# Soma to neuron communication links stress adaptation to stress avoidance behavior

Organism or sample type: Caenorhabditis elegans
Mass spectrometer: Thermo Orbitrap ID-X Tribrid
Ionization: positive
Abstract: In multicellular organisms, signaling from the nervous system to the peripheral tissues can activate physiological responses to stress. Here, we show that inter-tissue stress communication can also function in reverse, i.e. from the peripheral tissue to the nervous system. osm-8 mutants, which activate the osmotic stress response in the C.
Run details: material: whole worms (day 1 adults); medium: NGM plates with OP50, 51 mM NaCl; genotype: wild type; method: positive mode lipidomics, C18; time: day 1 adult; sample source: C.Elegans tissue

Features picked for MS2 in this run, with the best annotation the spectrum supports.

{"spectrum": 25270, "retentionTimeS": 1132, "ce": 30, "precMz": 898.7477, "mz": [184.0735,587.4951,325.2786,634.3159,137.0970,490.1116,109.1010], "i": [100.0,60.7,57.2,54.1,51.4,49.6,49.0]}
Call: Not annotated.

{"spectrum": 25291, "charge": "1+", "retentionTimeS": 1133, "ce": 30, "precMz": 570.4574, "mz": [89.0592,133.0855,177.1123,371.2263,88.1118,81.9628,566.7628,308.9203,124.1241], "i": [100.0,85.4,23.6,21.1,15.4,11.0,10.7,9.8,9.7], "annotation": ["C4H9O2+","C6H13O3+","C8H17O4+","C16H35O9+","","","","",""]}
Call: Likely formula C29H60O9 ([M+NH4]+, ion C29H64NO9+).
Ranked candidates for C29H60O9 [M+NH4]+: CCCCCCCCCCCC(C)OCCOCCOCCOCCOCCOCCOCCOCCO, p=26%; CCCCCCCCCCCCCOCCOCCOCCOCCOCCOCCOCCOCCO, p=14%; CCCCCCCCCCC(CC)OCCOCCOCCOCCOCCOCCOCCOCCO (in silico), p=4%; CCCCCCC(CCCCCC)OCCOCCOCCOCCOCCOCCOCCOCCO (in silico), p=3%; not listed, p=53%

{"spectrum": 25298, "charge": "1+", "retentionTimeS": 1133, "ce": 30, "precMz": 816.6475, "mz": [675.6269,184.0733,95.0852,615.3541,201.1004,485.9957,603.5634,430.0565,764.3123], "i": [100.0,53.4,30.6,23.2,21.2,20.1,20.1,18.6,18.2], "annotation": ["C44H83O4+","C5H15NO4P+","C7H11+","","","","","",""]}
Call: The ion is C46H91NO8P+. Likely class: Glycerophospholipids.

{"spectrum": 25314, "charge": "1+", "retentionTimeS": 1134, "ce": 30, "precMz": 478.3890, "mz": [88.1119], "i": [100.0], "annotation": ["C5H14N+"]}
Call: The ion is C29H52NO4+.

{"spectrum": 25317, "charge": "1+", "retentionTimeS": 1134, "ce": 30, "precMz": 696.6134, "mz": [437.3629,397.3311,563.5034,95.0852,411.3457,99.0801,549.4890,81.0698,109.1012,83.0856,123.1169,97.1012,577.5200,521.4592,451.3807,111.1169,121.1016,265.2527,85.0648,383.3169,135.1167,85.1012], "i": [100.0,79.2,61.5,38.4,23.9,23.2,22.8,15.8,14.8,13.1,12.7,12.5,12.2,10.6,9.6,9.5,9.3,8.0,8.0,7.8,7.6,6.6], "annotation": ["C27H49O4+","C24H45O4+","C36H67O4+","C7H11+","C25H47O4+","C6H11O+","","C6H9+","C8H13+","C6H11+","C9H15+","C7H13+","C40H67NO+•","","","C8H15+","C9H13+","C18H33O+","C5H9O+","","C10H15+","C6H13+"]}
Call: [M+NH4]+ of TG 39:1, C42H78O6 (rule-based lipid annotation).

{"spectrum": 25325, "charge": "1+", "retentionTimeS": 1134, "ce": 30, "precMz": 334.2224, "mz": [97.0652,101.0588,113.0592,87.9255], "i": [100.0,74.4,59.4,55.7], "annotation": ["C6H9O+","C5H9O2+","C6H9O2+",""]}
Call: The ion is C16H32NO6+.

{"spectrum": 25341, "charge": "1+", "retentionTimeS": 1135, "ce": 30, "precMz": 512.4155, "mz": [133.0854,89.0593,88.1116,177.1128,404.6542,484.0711,379.7145,102.1280,57.0364], "i": [100.0,75.9,23.9,23.4,20.5,19.5,18.4,18.4,18.1], "annotation": ["C6H13O3+","C4H9O2+","","","","","","",""]}
Call: The ion is C26H58NO8+.

{"spectrum": 25348, "charge": "1+", "retentionTimeS": 1135, "ce": 30, "precMz": 734.6289, "mz": [449.3622,409.3313,615.5344,95.0853,491.4094,437.3622,109.1009,121.1009,81.0697,85.0647,135.1167,123.1166,83.0854,97.1010,587.5030,88.1119,283.2262,505.4247,149.1325,411.3467,107.0853,93.0698], "i": [100.0,70.1,63.1,53.6,50.5,35.5,31.6,30.8,30.2,24.6,23.1,20.6,20.3,17.2,16.8,16.5,14.7,14.2,13.6,12.1,11.5,11.0], "annotation": ["C28H49O4+","C25H45O4+","C40H71O4+","C7H11+","C31H55O4+","C27H49O4+","C8H13+","C9H13+","C6H9+","C5H9O+","C10H15+","C9H15+","C6H11+","C7H13+","C38H67O4+","","C17H31O3+","C32H57O4+","C11H17+","C25H47O4+","C8H11+","C7H9+"]}
Call: The ion is C45H84NO6+.

{"spectrum": 25349, "charge": "1+", "retentionTimeS": 1136, "ce": 30, "precMz": 638.6443, "mz": [620.6339,270.2790,368.3877,252.2690,621.6390,288.2886,602.6287,68.9598,88.1121,339.2885,83.0853,95.0853], "i": [100.0,37.2,18.2,17.1,15.2,11.2,7.7,5.6,4.3,4.2,3.9,3.8], "annotation": ["C41H82NO2+","C17H36NO+","C24H50NO+","C17H34N+","","C17H38NO2+","","","C5H14N+","C21H39O3+","",""]}
Call: Likely formula C41H83NO3 ([M+H]+, ion C41H84NO3+). Likely class: Sphingolipids.

{"spectrum": 25355, "charge": "1+", "retentionTimeS": 1136, "ce": 30, "precMz": 288.2532, "mz": [106.0860,88.0755,227.2008,288.2543], "i": [100.0,29.8,20.6,19.4], "annotation": ["C4H12NO2+","C4H10NO+","C14H27O2+","C16H34NO3+ precursor"]}
Call: [M+H]+ of C16H33NO3: Lauryl diethanolamide, CCCCCCCCCCCC(=O)N(CCO)CCO, or an isomer much like it.
Ranked candidates for C16H33NO3 [M+H]+: Lauryl diethanolamide, CCCCCCCCCCCC(=O)N(CCO)CCO, p=16%; not listed, p=84%

{"spectrum": 25356, "charge": "1+", "retentionTimeS": 1136, "ce": 30, "precMz": 526.4311, "mz": [89.0594,133.0856,327.2015,177.1118,88.1121,72.9495,143.0822,273.0417,274.8268], "i": [100.0,87.7,34.6,31.8,16.6,10.5,9.7,9.5,9.1], "annotation": ["","","C14H31O8+","","","","","",""]}
Call: Likely formula C27H56O8 ([M+NH4]+, ion C27H60NO8+). Likely class: Organooxygen compounds.
Ranked candidates for C27H56O8 [M+NH4]+: CCCCCCCCCCCCCOCCOCCOCCOCCOCCOCCOCCO, p=19%; CCCCCCCCCCCC(C)OCCOCCOCCOCCOCCOCCOCCO (in silico), p=10%; not listed, p=71%

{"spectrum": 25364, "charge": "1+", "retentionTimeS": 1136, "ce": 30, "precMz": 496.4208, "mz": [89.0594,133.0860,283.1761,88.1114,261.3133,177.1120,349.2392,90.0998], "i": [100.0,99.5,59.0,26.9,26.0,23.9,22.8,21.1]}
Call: The ion is C26H58NO7+.

{"spectrum": 25382, "charge": "1+", "retentionTimeS": 1137, "ce": 30, "precMz": 436.3419, "mz": [149.0231,167.0337,71.0854,57.0698,74.0963,88.1118,59.0604,99.0442], "i": [100.0,23.3,15.4,7.8,6.7,6.5,3.4,3.3], "annotation": ["C8H5O3+","C8H7O4+","C5H11+","C4H9+","","","",""]}
Call: Likely formula C26H42O4 ([M+NH4]+, ion C26H46NO4+).

{"spectrum": 25394, "charge": "1+", "retentionTimeS": 1137, "ce": 30, "precMz": 760.6446, "mz": [437.3625,95.0854,475.3800,461.3612,81.0698,517.4246,123.1163,465.3907,109.1016,89.0597,585.4905,135.1167,627.5344,107.0857,83.0857,184.0739,121.1007,138.0989,285.9403,133.0870,99.0804,712.8766], "i": [100.0,82.9,78.9,78.8,64.8,61.7,59.9,57.6,50.5,45.8,45.2,44.9,41.4,36.9,34.0,33.3,33.0,30.2,29.3,28.8,28.3,27.1], "annotation": ["C27H49O4+","C7H11+","","C29H49O4+","C6H9+","C33H57O4+","C9H15+","","C8H13+","","","C10H15+","C41H71O4+","C8H11+","C6H11+","","C9H13+","","","","C6H11O+",""]}
Call: Level 3: TG 44:4 | C47H82O6 | [M+NH4]+. Sum composition; the individual chains are not resolved.

{"spectrum": 25395, "charge": "1+", "retentionTimeS": 1137, "ce": 30, "precMz": 460.3631, "mz": [159.0651,88.1118,119.0853,102.1277,383.3146,59.0602,395.8836,193.2422], "i": [100.0,81.1,55.1,36.4,35.7,22.5,15.9,15.6], "annotation": ["C7H11O4+","","C9H11+","","C23H43O4+","","",""]}
Call: The ion is C25H50NO6+.

{"spectrum": 25417, "charge": "1+", "retentionTimeS": 1139, "ce": 30, "precMz": 708.6133, "mz": [423.3466,575.5027,99.0803,95.0853,135.1166,121.1008,83.0855,81.0698,109.1007,97.1009,409.3340,251.2376,233.2262,589.5144,424.3512,495.2657,551.3284,123.1171,149.1327,395.3163,607.3876], "i": [100.0,34.6,17.5,11.0,8.7,8.2,7.3,7.0,6.7,6.6,5.9,5.6,5.1,4.5,4.2,4.2,4.1,4.0,3.5,3.5,3.3], "annotation": ["C26H47O4+","C37H67O4+","C6H11O+","C7H11+","C10H15+","C9H13+","C6H11+","C6H9+","C8H13+","C7H13+","","","C17H29+","","","","","","","",""]}
Call: [M+NH4]+ of TG 40:2, C43H78O6 (rule-based lipid annotation). Sum composition; the individual chains are not resolved.

{"spectrum": 25418, "charge": "1+", "retentionTimeS": 1139, "ce": 30, "precMz": 680.6548, "mz": [250.2525,238.2527,268.2630,644.6326,662.6428,632.6376,251.2566], "i": [100.0,24.5,12.4,12.2,4.3,4.3,3.7], "annotation": ["C17H32N+","C16H32N+","C17H34NO+","C43H82NO2+","C43H84NO3+","",""]}
Call: The ion is C43H86NO4+.

{"spectrum": 25419, "charge": "1+", "retentionTimeS": 1139, "ce": 30, "precMz": 722.6292, "mz": [95.0852,425.3638,477.3940,547.4731,423.3472,479.4112,123.1167,451.3788,575.5086,437.3646,109.1012,81.0698,561.4886,463.3822,83.0854,97.1014,135.1173,121.1011,491.4076,111.1170,99.0800,127.1119], "i": [100.0,80.1,67.2,66.9,64.4,63.1,61.3,59.6,55.3,44.4,44.3,38.5,38.2,36.7,26.1,25.4,24.6,24.4,20.2,19.1,17.5,17.1], "annotation": ["C7H11+","","C30H53O4+","","C26H47O4+","","C9H15+","","","","C8H13+","C6H9+","","","C6H11+","C7H13+","C10H15+","C9H13+","C31H55O4+","C8H15+","C6H11O+","C8H15O+"]}
Call: Level 3: TG 41:2 | C44H80O6 | [M+NH4]+.

{"spectrum": 25427, "charge": "1+", "retentionTimeS": 1139, "ce": 30, "precMz": 912.7070, "mz": [135.1167,593.4594,599.4996,107.0855,131.0853,133.1013,201.1643,161.1323,119.0859,121.1009,117.0699,105.0701,159.1169,109.1014,173.1323,145.1009,575.4999,147.1158,129.0695,449.2497,171.1162,255.1769], "i": [100.0,93.3,89.0,78.9,74.5,72.8,71.5,70.5,69.0,65.8,61.6,61.3,60.4,56.1,48.1,45.5,39.8,39.0,38.9,38.3,37.9,37.7], "annotation": ["C10H15+","C42H59NO+•","","C8H11+","C10H11+","C10H13+","C15H21+","C12H17+","C9H11+","C9H13+","C9H9+","C8H9+","C12H15+","C8H13+","C13H17+","C11H13+","","C11H15+","C10H9+","","C13H15+",""]}
Call: The ion is C59H94NO6+.

{"spectrum": 25430, "charge": "1+", "retentionTimeS": 1139, "ce": 30, "precMz": 570.4574, "mz": [133.0857,89.0596,177.1125,371.2269,88.1123,91.0767], "i": [100.0,89.2,24.3,22.7,11.3,9.7], "annotation": ["C6H13O3+","C4H9O2+","C8H17O4+","C16H35O9+","",""]}
Call: Likely formula C29H60O9 ([M+NH4]+, ion C29H64NO9+).
Ranked candidates for C29H60O9 [M+NH4]+: CCCCCCCCCCCC(C)OCCOCCOCCOCCOCCOCCOCCOCCO, p=26%; CCCCCCCCCCCCCOCCOCCOCCOCCOCCOCCOCCOCCO, p=14%; CCCCCCCCCCC(CC)OCCOCCOCCOCCOCCOCCOCCOCCO (in silico), p=4%; CCCCCCC(CCCCCC)OCCOCCOCCOCCOCCOCCOCCOCCO (in silico), p=3%; not listed, p=53%

{"spectrum": 25450, "charge": "1+", "retentionTimeS": 1140, "ce": 30, "precMz": 478.3889, "mz": [88.1120], "i": [100.0], "annotation": ["C5H14N+"]}
Call: The ion is C29H52NO4+.

{"spectrum": 25452, "charge": "1+", "retentionTimeS": 1140, "ce": 30, "precMz": 650.6445, "mz": [250.2527,268.2630,238.2530,632.6351,251.2559,382.4073], "i": [100.0,18.0,11.8,5.2,4.7,3.3], "annotation": ["C17H32N+","C17H34NO+","C16H32N+","","",""]}
Call: Likely formula C42H83NO3 ([M+H]+, ion C42H84NO3+).

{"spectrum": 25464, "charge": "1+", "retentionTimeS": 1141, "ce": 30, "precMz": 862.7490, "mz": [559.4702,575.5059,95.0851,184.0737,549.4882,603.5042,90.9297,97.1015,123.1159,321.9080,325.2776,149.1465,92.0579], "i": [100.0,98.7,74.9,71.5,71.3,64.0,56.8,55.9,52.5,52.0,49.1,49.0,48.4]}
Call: Unknown.

{"spectrum": 25471, "charge": "1+", "retentionTimeS": 1141, "ce": 30, "precMz": 290.1597, "mz": [169.0856,185.1175,127.0753,87.1056,200.9430], "i": [100.0,76.6,58.0,50.0,46.7], "annotation": ["C9H13O3+","C10H17O3+","C7H11O2+","",""]}
Call: The ion is C13H24NO6+.

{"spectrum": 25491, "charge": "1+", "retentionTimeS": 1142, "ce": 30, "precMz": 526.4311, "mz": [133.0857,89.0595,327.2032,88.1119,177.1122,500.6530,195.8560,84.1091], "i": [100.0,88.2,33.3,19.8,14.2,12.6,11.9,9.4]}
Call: Likely formula C27H56O8 ([M+NH4]+, ion C27H60NO8+).
Ranked candidates for C27H56O8 [M+NH4]+: CCCCCCCCCCCCCOCCOCCOCCOCCOCCOCCOCCO, p=19%; CCCCCCCCCCCC(C)OCCOCCOCCOCCOCCOCCOCCO (in silico), p=10%; not listed, p=71%
